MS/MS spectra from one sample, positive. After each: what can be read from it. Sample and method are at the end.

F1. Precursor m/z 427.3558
m/z:83.0856 relInt:11 annotation:C6H11+; m/z:97.1037 relInt:9; m/z:109.0998 relInt:25; m/z:111.0416 relInt:7; m/z:121.0975 relInt:8; m/z:123.0459 relInt:7; m/z:137.1337 relInt:8; m/z:141.0562 relInt:9; m/z:149.0970 relInt:8; m/z:149.1326 relInt:22 annotation:C11H17+; m/z:159.1172 relInt:27 annotation:C12H15+; m/z:161.1354 relInt:8; m/z:161.1768 relInt:14; m/z:163.1148 relInt:17; m/z:165.0897 relInt:100 annotation:C10H13O2+; m/z:173.0925 relInt:8; m/z:177.1230 relInt:11; m/z:185.1285 relInt:8; m/z:191.1253 relInt:8; m/z:191.1819 relInt:20; m/z:203.1050 relInt:31 annotation:C13H15O2+; m/z:203.1805 relInt:14; m/z:204.1437 relInt:9; m/z:205.2000 relInt:9; m/z:208.1217 relInt:8; m/z:212.0975 relInt:9; m/z:218.2135 relInt:10; m/z:220.1443 relInt:8; m/z:233.1781 relInt:8; m/z:261.0465 relInt:11; m/z:289.2197 relInt:12; m/z:291.0929 relInt:9; m/z:400.3285 relInt:9; m/z:407.3617 relInt:11; m/z:408.3714 relInt:22; m/z:427.3597 relInt:29 annotation:precursor.
Interpretation: Ion formula C29H47O2+; adduct and structure open. Retention 6.7 min.

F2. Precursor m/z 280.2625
m/z:81.0684 relInt:5; m/z:83.0845 relInt:3 annotation:C6H11+; m/z:93.0703 relInt:3 annotation:C7H9+; m/z:95.0842 relInt:11 annotation:C7H11+; m/z:97.1011 relInt:3 annotation:C7H13+; m/z:109.1014 relInt:8 annotation:C8H13+; m/z:111.0796 relInt:4 annotation:C7H11O+; m/z:114.0911 relInt:3 annotation:C6H12NO+; m/z:121.1007 relInt:3 annotation:C9H13+; m/z:123.1172 relInt:5 annotation:C9H15+; m/z:133.0994 relInt:4; m/z:137.1291 relInt:3; m/z:140.1062 relInt:4 annotation:C8H14NO+; m/z:147.1153 relInt:3; m/z:153.1253 relInt:3; m/z:154.1252 relInt:3; m/z:161.1337 relInt:4; m/z:163.1505 relInt:4; m/z:165.1629 relInt:5 annotation:C12H21+; m/z:167.1463 relInt:5; m/z:170.1523 relInt:6; m/z:175.1463 relInt:6; m/z:177.1650 relInt:2; m/z:179.1804 relInt:7; m/z:181.1564 relInt:4; m/z:184.1664 relInt:5; m/z:189.1660 relInt:4; m/z:193.1600 relInt:4; m/z:198.1831 relInt:6; m/z:207.1756 relInt:3; m/z:212.1989 relInt:3 annotation:C13H26NO+; m/z:245.2260 relInt:36 annotation:C18H29+; m/z:246.2282 relInt:4; m/z:263.2356 relInt:45 annotation:C18H31O+; m/z:264.2394 relInt:10; m/z:280.2639 relInt:100 annotation:precursor.
Interpretation: Ion formula C18H34NO+; adduct and structure open. Retention 5.8 min.

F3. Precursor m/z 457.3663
m/z:91.0483 relInt:6; m/z:93.0706 relInt:12; m/z:95.0845 relInt:7 annotation:C7H11+; m/z:107.0845 relInt:12 annotation:C8H11+; m/z:108.0915 relInt:6; m/z:109.1006 relInt:13 annotation:C8H13+; m/z:110.0940 relInt:6; m/z:119.0857 relInt:30 annotation:C9H11+; m/z:120.0824 relInt:6; m/z:122.1046 relInt:6; m/z:125.0630 relInt:6; m/z:133.1030 relInt:8; m/z:139.1106 relInt:6 annotation:C9H15O+; m/z:147.1141 relInt:15; m/z:161.1289 relInt:21; m/z:162.1319 relInt:6; m/z:163.1478 relInt:25 annotation:C12H19+; m/z:175.1468 relInt:19 annotation:C13H19+; m/z:177.1642 relInt:8 annotation:C13H21+; m/z:189.1622 relInt:34 annotation:C14H21+; m/z:191.1780 relInt:95 annotation:C14H23+; m/z:203.1784 relInt:100 annotation:C15H23+; m/z:205.1992 relInt:11; m/z:217.1567 relInt:9 annotation:C15H21O+; m/z:217.2012 relInt:10; m/z:221.1190 relInt:6; m/z:221.1524 relInt:6 annotation:C14H21O2+; m/z:231.1724 relInt:15 annotation:C16H23O+; m/z:235.1631 relInt:9; m/z:247.1466 relInt:7 annotation:C19H19+; m/z:249.1830 relInt:37 annotation:C16H25O2+; m/z:250.1865 relInt:9; m/z:275.1991 relInt:9 annotation:C18H27O2+; m/z:339.2722 relInt:7; m/z:409.2044 relInt:7; m/z:439.3565 relInt:22 annotation:C30H47O2+.
Interpretation: Ion formula C30H49O3+; adduct and structure open. Class: Prenol lipids. Retention 6.0 min.

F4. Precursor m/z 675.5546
m/z:81.0708 relInt:3; m/z:97.0980 relInt:2; m/z:107.0838 relInt:3; m/z:109.1006 relInt:7 annotation:C8H13+; m/z:115.0730 relInt:2; m/z:119.0868 relInt:5; m/z:121.0989 relInt:2; m/z:133.0965 relInt:3; m/z:135.1118 relInt:2; m/z:141.0898 relInt:3; m/z:145.1027 relInt:4; m/z:147.1172 relInt:4 annotation:C11H15+; m/z:149.1326 relInt:4; m/z:163.1465 relInt:4; m/z:175.1473 relInt:2; m/z:187.1486 relInt:3; m/z:195.1362 relInt:2; m/z:196.1266 relInt:2; m/z:215.1810 relInt:3; m/z:229.1931 relInt:4; m/z:243.2148 relInt:3; m/z:247.1686 relInt:3; m/z:247.2403 relInt:3; m/z:262.2210 relInt:2; m/z:263.1963 relInt:2; m/z:265.2521 relInt:5 annotation:C18H33O+; m/z:275.1980 relInt:4; m/z:276.1995 relInt:3; m/z:283.2625 relInt:29 annotation:C18H35O2+; m/z:284.2727 relInt:8; m/z:289.2303 relInt:2; m/z:339.2673 relInt:10 annotation:C24H35O+; m/z:340.2647 relInt:4; m/z:357.2779 relInt:100 annotation:C24H37O2+; m/z:358.2799 relInt:29; m/z:359.2881 relInt:6.
Interpretation: Ion formula C42H75O6+; adduct and structure open. Class: Steroids and steroid derivatives. Retention 8.5 min.

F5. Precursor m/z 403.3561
m/z:81.0695 relInt:25 annotation:C6H9+; m/z:93.0697 relInt:7 annotation:C7H9+; m/z:95.0865 relInt:17; m/z:99.0832 relInt:7; m/z:105.0702 relInt:19 annotation:C8H9+; m/z:107.0838 relInt:7; m/z:108.0872 relInt:5; m/z:109.0991 relInt:17; m/z:117.9824 relInt:5; m/z:119.0866 relInt:17; m/z:121.0991 relInt:7; m/z:129.0733 relInt:7; m/z:133.0985 relInt:9; m/z:135.1169 relInt:9 annotation:C10H15+; m/z:136.1195 relInt:5; m/z:147.1123 relInt:7; m/z:149.1308 relInt:16; m/z:159.1187 relInt:7; m/z:160.1200 relInt:7; m/z:163.1517 relInt:9; m/z:173.1304 relInt:6; m/z:175.0810 relInt:5; m/z:175.1424 relInt:14; m/z:190.1697 relInt:7; m/z:201.1592 relInt:8; m/z:203.1778 relInt:7 annotation:C15H23+; m/z:215.1741 relInt:7; m/z:229.1973 relInt:11; m/z:241.1877 relInt:5; m/z:243.2124 relInt:7; m/z:271.2396 relInt:7 annotation:C20H31+; m/z:311.2720 relInt:9; m/z:315.2654 relInt:7 annotation:C22H35O+; m/z:385.3456 relInt:100 annotation:C27H45O+; m/z:386.3488 relInt:22; m/z:387.3688 relInt:7.
Interpretation: Ion formula C27H47O2+; adduct and structure open. Class: Steroids and steroid derivatives. Retention 5.5 min.
Chance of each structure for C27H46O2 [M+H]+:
- 4beta-hydroxy-cholesterol (LMST01010014), CC(C)CCCC(C)C1CCC2C3CC=C4C(O)C(O)CCC4(C)C3CCC12C (0.26)
- cholest-5-ene-3beta,24-diol, CC(C)C(O)CCC(C)C1CCC2C3CC=C4CC(O)CCC4(C)C3CCC12C (0.24)
- 25-Hydroxycholesterol, CC(CCCC(C)(C)O)C1CCC2C3CC=C4CC(O)CCC4(C)C3CCC12C (0.12)
- CC(C)CCCC(C)C1CCC2C3CC4OC45CC(O)CCC5(C)C3CCC12C (0.04)
- something else (0.34)

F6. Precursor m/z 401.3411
m/z:81.0702 relInt:3; m/z:83.0825 relInt:2; m/z:85.1000 relInt:2; m/z:91.0534 relInt:2; m/z:95.0861 relInt:3; m/z:97.1000 relInt:5 annotation:C7H13+; m/z:111.1168 relInt:7 annotation:C8H15+; m/z:125.1303 relInt:3; m/z:137.0211 relInt:1; m/z:137.0585 relInt:100 annotation:C8H9O2+; m/z:138.0619 relInt:9; m/z:149.0929 relInt:1; m/z:151.0757 relInt:10 annotation:C9H11O2+; m/z:162.0661 relInt:1; m/z:163.0752 relInt:10 annotation:C10H11O2+; m/z:165.0932 relInt:3; m/z:177.0910 relInt:35 annotation:C11H13O2+; m/z:178.0950 relInt:6; m/z:179.1017 relInt:2; m/z:181.1264 relInt:1; m/z:191.1072 relInt:18; m/z:192.1098 relInt:1; m/z:193.1225 relInt:4 annotation:C12H17O2+; m/z:196.2146 relInt:1; m/z:205.1239 relInt:1; m/z:207.1367 relInt:1; m/z:247.1785 relInt:1; m/z:275.1980 relInt:4 annotation:C18H27O2+; m/z:289.2145 relInt:2; m/z:303.2352 relInt:2; m/z:305.2510 relInt:2; m/z:319.2585 relInt:2; m/z:320.2690 relInt:2; m/z:382.3661 relInt:2; m/z:399.3278 relInt:2; m/z:401.3450 relInt:13.
Interpretation: Ion formula C27H45O2+; adduct and structure open. Class: Prenol lipids. Retention 6.8 min.
Chance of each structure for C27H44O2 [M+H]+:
- CC(=CCCC1(C)CCc2cc(O)cc(C)c2O1)CCCC(C)CCCC(C)C (0.30)
- something else (0.70)

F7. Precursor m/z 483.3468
m/z:95.0840 relInt:9; m/z:105.0706 relInt:10; m/z:107.0847 relInt:8 annotation:C8H11+; m/z:119.0853 relInt:14 annotation:C9H11+; m/z:121.1016 relInt:15 annotation:C9H13+; m/z:133.1008 relInt:11 annotation:C10H13+; m/z:135.1165 relInt:9 annotation:C10H15+; m/z:145.1013 relInt:17 annotation:C11H13+; m/z:147.1165 relInt:8 annotation:C11H15+; m/z:149.1319 relInt:7 annotation:C11H17+; m/z:159.1147 relInt:20; m/z:161.1311 relInt:11 annotation:C12H17+; m/z:163.1471 relInt:30 annotation:C12H19+; m/z:173.1321 relInt:52 annotation:C13H17+; m/z:175.1467 relInt:10 annotation:C13H19+; m/z:187.1483 relInt:74 annotation:C14H19+; m/z:189.1628 relInt:18 annotation:C14H21+; m/z:191.1793 relInt:96 annotation:C14H23+; m/z:192.1818 relInt:24; m/z:201.1628 relInt:15 annotation:C15H21+; m/z:203.1796 relInt:24 annotation:C15H23+; m/z:204.1804 relInt:8; m/z:205.1952 relInt:9 annotation:C15H25+; m/z:215.1779 relInt:15 annotation:C16H23+; m/z:217.1938 relInt:10 annotation:C16H25+; m/z:219.1380 relInt:12 annotation:C14H19O2+; m/z:233.1513 relInt:57; m/z:234.1570 relInt:13; m/z:245.1568 relInt:14; m/z:247.1680 relInt:100 annotation:C16H23O2+; m/z:248.1707 relInt:21; m/z:275.1996 relInt:21 annotation:C18H27O2+; m/z:276.2044 relInt:9; m/z:437.3427 relInt:29; m/z:438.3434 relInt:13; m/z:483.3458 relInt:71 annotation:precursor.
Interpretation: Ion formula C31H47O4+; adduct and structure open. Class: Prenol lipids. Retention 5.3 min.

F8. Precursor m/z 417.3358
m/z:95.0865 relInt:5; m/z:105.0685 relInt:12 annotation:C8H9+; m/z:107.0860 relInt:17 annotation:C8H11+; m/z:119.0863 relInt:12; m/z:121.0992 relInt:7; m/z:121.1169 relInt:4; m/z:123.1136 relInt:7; m/z:125.1345 relInt:4; m/z:131.0785 relInt:7; m/z:133.1011 relInt:12 annotation:C10H13+; m/z:135.1154 relInt:14 annotation:C10H15+; m/z:145.1013 relInt:9 annotation:C11H13+; m/z:147.1153 relInt:11; m/z:148.1208 relInt:5; m/z:149.1320 relInt:12 annotation:C11H17+; m/z:152.1479 relInt:4; m/z:175.1487 relInt:7; m/z:177.1644 relInt:4; m/z:193.1570 relInt:4 annotation:C13H21O+; m/z:203.1731 relInt:4; m/z:209.1592 relInt:7; m/z:215.1747 relInt:15; m/z:223.1707 relInt:6; m/z:237.1823 relInt:10; m/z:243.2083 relInt:11; m/z:263.1994 relInt:10 annotation:C17H27O2+; m/z:305.2485 relInt:6; m/z:317.2467 relInt:6 annotation:C21H33O2+; m/z:342.2997 relInt:4; m/z:350.9974 relInt:4; m/z:359.2947 relInt:4 annotation:C24H39O2+; m/z:381.3180 relInt:6; m/z:397.3117 relInt:4; m/z:399.3264 relInt:100 annotation:C27H43O2+; m/z:400.3322 relInt:25; m/z:401.3294 relInt:7.
Interpretation: Ion formula C27H45O3+; adduct and structure open. Class: Steroids and steroid derivatives. Retention 5.3 min.
Chance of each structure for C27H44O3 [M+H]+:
- Secalciferol, C=C1CCC(O)CC1=CC=C1CCCC2(C)C1CCC2C(C)CCC(O)C(C)(C)O (0.25)
- 3-hydroxy-5-cholestenoic acid, CC(CCCC(C)C1CCC2C3CC=C4CC(O)CCC4(C)C3CCC12C)C(=O)O (0.14)
- Tacalcitol, C=C1C(=CC=C2CCCC3(C)C2CCC3C(C)CCC(O)C(C)C)CC(O)CC1O (0.10)
- something else (0.51)

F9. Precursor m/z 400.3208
m/z:79.0546 relInt:16 annotation:C6H7+; m/z:81.0692 relInt:57 annotation:C6H9+; m/z:91.0549 relInt:17 annotation:C7H7+; m/z:93.0685 relInt:32; m/z:95.0853 relInt:84 annotation:C7H11+; m/z:105.0688 relInt:16 annotation:C8H9+; m/z:107.0869 relInt:34; m/z:109.0994 relInt:46; m/z:119.0845 relInt:30 annotation:C9H11+; m/z:121.0995 relInt:50; m/z:123.1164 relInt:18 annotation:C9H15+; m/z:133.0985 relInt:21; m/z:135.1163 relInt:80 annotation:C10H15+; m/z:137.1324 relInt:18 annotation:C10H17+; m/z:145.0996 relInt:16; m/z:147.1137 relInt:21; m/z:149.1317 relInt:100 annotation:C11H17+; m/z:161.1310 relInt:19 annotation:C12H17+; m/z:163.1465 relInt:32; m/z:175.1468 relInt:19 annotation:C13H19+; m/z:177.1254 relInt:18; m/z:177.1605 relInt:17; m/z:181.1205 relInt:17; m/z:201.1608 relInt:18; m/z:203.1787 relInt:20 annotation:C15H23+; m/z:209.1536 relInt:16 annotation:C13H21O2+; m/z:213.1647 relInt:22; m/z:217.1920 relInt:21; m/z:249.1838 relInt:22 annotation:C16H25O2+; m/z:263.1992 relInt:17 annotation:C17H27O2+; m/z:303.2316 relInt:16 annotation:C20H31O2+; m/z:323.2715 relInt:58 annotation:C24H35+; m/z:324.2785 relInt:30 annotation:C24H36+•; m/z:341.2825 relInt:41 annotation:C24H37O+; m/z:359.2940 relInt:96 annotation:C24H39O2+; m/z:360.2960 relInt:31.
Interpretation: Ion formula C26H42NO2+; adduct and structure open. Class: Steroids and steroid derivatives. Retention 5.2 min.

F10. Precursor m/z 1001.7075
m/z:109.1003 relInt:8 annotation:C8H13+; m/z:119.0853 relInt:8 annotation:C9H11+; m/z:121.0995 relInt:11; m/z:131.0842 relInt:12 annotation:C10H11+; m/z:133.1019 relInt:7; m/z:145.1007 relInt:9 annotation:C11H13+; m/z:147.1167 relInt:9 annotation:C11H15+; m/z:159.1150 relInt:18; m/z:161.1316 relInt:10 annotation:C12H17+; m/z:163.1463 relInt:16; m/z:173.1310 relInt:44 annotation:C13H17+; m/z:174.1342 relInt:8; m/z:185.1305 relInt:12; m/z:187.1475 relInt:52 annotation:C14H19+; m/z:188.1523 relInt:7; m/z:189.1627 relInt:8 annotation:C14H21+; m/z:191.1778 relInt:60 annotation:C14H23+; m/z:201.1627 relInt:11 annotation:C15H21+; m/z:203.1778 relInt:15 annotation:C15H23+; m/z:205.1939 relInt:11 annotation:C15H25+; m/z:213.1607 relInt:7; m/z:215.1788 relInt:16 annotation:C16H23+; m/z:219.1356 relInt:10; m/z:233.1519 relInt:24 annotation:C15H21O2+; m/z:245.1538 relInt:9 annotation:C16H21O2+; m/z:247.1684 relInt:41 annotation:C16H23O2+; m/z:275.2029 relInt:8; m/z:377.3228 relInt:7 annotation:C21H45O5+; m/z:395.3340 relInt:20; m/z:396.3286 relInt:8; m/z:437.3431 relInt:24; m/z:455.3534 relInt:61; m/z:456.3534 relInt:10; m/z:483.3465 relInt:100 annotation:C31H47O4+; m/z:484.3494 relInt:34; m/z:501.3575 relInt:26 annotation:C31H49O5+.
Interpretation: Ion formula C62H97O10+; adduct and structure open. Retention 5.3 min.

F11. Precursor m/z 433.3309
m/z:93.0695 relInt:10 annotation:C7H9+; m/z:97.0617 relInt:8; m/z:114.0646 relInt:11; m/z:119.0834 relInt:11; m/z:122.1119 relInt:12; m/z:123.0819 relInt:18; m/z:129.0689 relInt:8 annotation:C10H9+; m/z:142.0751 relInt:8; m/z:143.0836 relInt:8; m/z:147.1145 relInt:17; m/z:150.0968 relInt:9; m/z:151.0757 relInt:41 annotation:C9H11O2+; m/z:151.1125 relInt:12; m/z:152.0785 relInt:23; m/z:161.1282 relInt:12; m/z:171.0940 relInt:9; m/z:176.1132 relInt:8; m/z:183.1032 relInt:10; m/z:201.1638 relInt:8 annotation:C15H21+; m/z:210.1817 relInt:9; m/z:213.1606 relInt:11; m/z:229.1896 relInt:9; m/z:253.1983 relInt:8; m/z:255.2108 relInt:9 annotation:C19H27+; m/z:271.2047 relInt:100 annotation:C19H27O+; m/z:273.2244 relInt:26; m/z:289.2153 relInt:45 annotation:C19H29O2+; m/z:323.2716 relInt:9 annotation:C24H35+; m/z:341.2879 relInt:9; m/z:379.3022 relInt:9; m/z:394.2720 relInt:9; m/z:413.3290 relInt:12; m/z:415.3212 relInt:8 annotation:C27H43O3+; m/z:431.2809 relInt:9; m/z:431.3480 relInt:8; m/z:433.3318 relInt:46 annotation:precursor.
Interpretation: Ion formula C27H45O4+; adduct and structure open. Retention 5.3 min.
Chance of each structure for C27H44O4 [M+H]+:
- Gitogenin, CC1CCC2(OC1)OC1CC3C4CCC5CC(O)C(O)CC5(C)C4CCC3(C)C1C2C (0.25)
- CC1CCC2(OC1)OC1CC3C4CC(O)C5CCC(O)CC5(C)C4CCC3(C)C1C2C (0.10)
- 5beta-spirostan-1beta,3alpha-diol, CC1CCC2(OC1)OC1CC3C4CCC5CC(O)CC(O)C5(C)C4CCC3(C)C1C2C (0.07)
- Chlorogenin, CC1CCC2(OC1)OC1CC3C4CC(O)C5CC(O)CCC5(C)C4CCC3(C)C1C2C (0.07)
- CC1CCC2(OC1)OC1CC3C4CCC5C(O)C(O)CCC5(C)C4CCC3(C)C1C2C (0.06)
- something else (0.45)

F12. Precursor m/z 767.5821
m/z:109.1012 relInt:3; m/z:115.0762 relInt:2; m/z:145.0989 relInt:3; m/z:147.1156 relInt:4; m/z:159.1150 relInt:2; m/z:163.1497 relInt:2; m/z:173.1294 relInt:2; m/z:175.1449 relInt:2; m/z:177.1691 relInt:2; m/z:185.1275 relInt:2; m/z:195.1402 relInt:2; m/z:201.1644 relInt:5; m/z:207.1373 relInt:4; m/z:215.1819 relInt:4; m/z:221.1507 relInt:3; m/z:229.1952 relInt:3; m/z:247.1696 relInt:4 annotation:C16H23O2+; m/z:249.1812 relInt:2; m/z:309.2586 relInt:9; m/z:321.2587 relInt:3; m/z:337.2565 relInt:3; m/z:339.2713 relInt:5; m/z:355.2612 relInt:14 annotation:C24H35O2+; m/z:356.2662 relInt:2; m/z:357.2787 relInt:100 annotation:C24H37O2+; m/z:358.2835 relInt:24; m/z:359.2853 relInt:2; m/z:373.2783 relInt:13; m/z:374.2733 relInt:5; m/z:375.2865 relInt:2; m/z:713.5457 relInt:6 annotation:C48H73O4+; m/z:729.5422 relInt:21; m/z:730.4908 relInt:2; m/z:730.5515 relInt:13 annotation:C48H74O5+•; m/z:731.5643 relInt:4; m/z:747.5477 relInt:3.
Interpretation: Likely formula C48H78O7 ([M+H]+, ion C48H79O7+). Retention 7.1 min.
Chance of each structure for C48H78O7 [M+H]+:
- CC(CCC(=O)OC1CCC2(C)C(CCC3C2CC(O)C2(C)C(C(C)CCC(=O)O)CCC32)C1)C1CCC2C3CCC4CC(O)CCC4(C)C3CC(O)C12C (0.11)
- CC(CCC(=O)OC1CCC2(C)C(C1)CC(O)C1C2CCC2(C)C(C(C)CCC(=O)O)CCC12)C1CCC2C3C(O)CC4CC(O)CCC4(C)C3CCC12C (0.05)
- something else (0.84)

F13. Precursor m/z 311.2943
m/z:81.0688 relInt:15 annotation:C6H9+; m/z:83.0862 relInt:20 annotation:C6H11+; m/z:85.1013 relInt:14 annotation:C6H13+; m/z:93.0687 relInt:13 annotation:C7H9+; m/z:95.0855 relInt:20 annotation:C7H11+; m/z:97.0634 relInt:6; m/z:97.0993 relInt:26; m/z:107.0865 relInt:15; m/z:109.1000 relInt:9 annotation:C8H13+; m/z:111.0805 relInt:7 annotation:C7H11O+; m/z:111.1160 relInt:23 annotation:C8H15+; m/z:121.1011 relInt:23 annotation:C9H13+; m/z:123.1130 relInt:10; m/z:125.0959 relInt:8 annotation:C8H13O+; m/z:125.1310 relInt:12; m/z:135.1143 relInt:20; m/z:137.1359 relInt:6; m/z:139.1102 relInt:8; m/z:139.1443 relInt:6; m/z:149.1320 relInt:26 annotation:C11H17+; m/z:151.1479 relInt:7 annotation:C11H19+; m/z:153.1251 relInt:6; m/z:157.1197 relInt:5; m/z:163.1484 relInt:8 annotation:C12H19+; m/z:167.1421 relInt:5 annotation:C11H19O+; m/z:177.1618 relInt:10; m/z:185.1515 relInt:5; m/z:191.1775 relInt:13; m/z:195.1720 relInt:7; m/z:223.2378 relInt:4; m/z:247.2417 relInt:94 annotation:C18H31+; m/z:248.2424 relInt:18; m/z:265.2517 relInt:100 annotation:C18H33O+; m/z:266.2537 relInt:13; m/z:269.2496 relInt:5; m/z:311.2941 relInt:40 annotation:precursor.
Interpretation: Ion formula C20H39O2+; adduct and structure open. Class: Fatty Acyls. Retention 6.8 min.

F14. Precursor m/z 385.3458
m/z:81.0690 relInt:6 annotation:C6H9+; m/z:83.0838 relInt:2; m/z:93.0689 relInt:3 annotation:C7H9+; m/z:95.0851 relInt:4 annotation:C7H11+; m/z:105.0683 relInt:2; m/z:107.0863 relInt:4; m/z:109.1008 relInt:7 annotation:C8H13+; m/z:119.0872 relInt:2; m/z:133.1010 relInt:4 annotation:C10H13+; m/z:135.1170 relInt:4 annotation:C10H15+; m/z:147.1166 relInt:5 annotation:C11H15+; m/z:149.1320 relInt:3 annotation:C11H17+; m/z:159.1171 relInt:2 annotation:C12H15+; m/z:161.1319 relInt:5 annotation:C12H17+; m/z:163.1492 relInt:3; m/z:175.1463 relInt:3; m/z:181.1580 relInt:2 annotation:C12H21O+; m/z:189.1588 relInt:5; m/z:201.1603 relInt:7; m/z:203.1780 relInt:9 annotation:C15H23+; m/z:209.1917 relInt:4; m/z:215.1780 relInt:15 annotation:C16H23+; m/z:217.1958 relInt:4; m/z:221.1884 relInt:2 annotation:C15H25O+; m/z:223.2024 relInt:3; m/z:229.1967 relInt:2; m/z:243.2083 relInt:7; m/z:249.2197 relInt:4 annotation:C17H29O+; m/z:257.2240 relInt:6; m/z:275.2326 relInt:3; m/z:276.2419 relInt:2; m/z:289.2511 relInt:2 annotation:C20H33O+; m/z:303.2703 relInt:2; m/z:367.3368 relInt:9 annotation:C27H43+; m/z:368.3402 relInt:2; m/z:385.3453 relInt:100 annotation:precursor.
Interpretation: Ion formula C27H45O+; adduct and structure open. Class: Steroids and steroid derivatives. Retention 5.5 min.
